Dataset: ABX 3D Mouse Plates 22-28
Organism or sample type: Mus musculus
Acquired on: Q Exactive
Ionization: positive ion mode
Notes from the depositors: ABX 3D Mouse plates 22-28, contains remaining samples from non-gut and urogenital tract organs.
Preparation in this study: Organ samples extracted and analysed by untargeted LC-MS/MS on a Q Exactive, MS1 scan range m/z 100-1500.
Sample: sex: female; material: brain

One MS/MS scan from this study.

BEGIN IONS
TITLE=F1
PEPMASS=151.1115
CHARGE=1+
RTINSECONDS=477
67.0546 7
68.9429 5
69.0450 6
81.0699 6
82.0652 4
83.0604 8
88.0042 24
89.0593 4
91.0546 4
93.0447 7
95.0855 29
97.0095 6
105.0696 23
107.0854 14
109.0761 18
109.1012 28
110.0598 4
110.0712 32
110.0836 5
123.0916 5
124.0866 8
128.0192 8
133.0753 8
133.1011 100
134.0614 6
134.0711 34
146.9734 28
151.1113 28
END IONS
The ion is C10H15O+.
Assigned peaks: 67.0546 = C5H7+ (loss of C5H8O) | 81.0699 = C6H9+ (loss of C4H6O) | 91.0546 = C7H7+ (loss of C3H8O) | 95.0855 = C7H11+ (loss of C3H4O) | 105.0696 = C8H9+ (loss of C2H6O) | 107.0854 = C8H11+ (loss of C2H4O) | 109.1012 = C8H13+ (loss of C2H2O) | 133.1011 = C10H13+ (loss of H2O) | 151.1113 = precursor
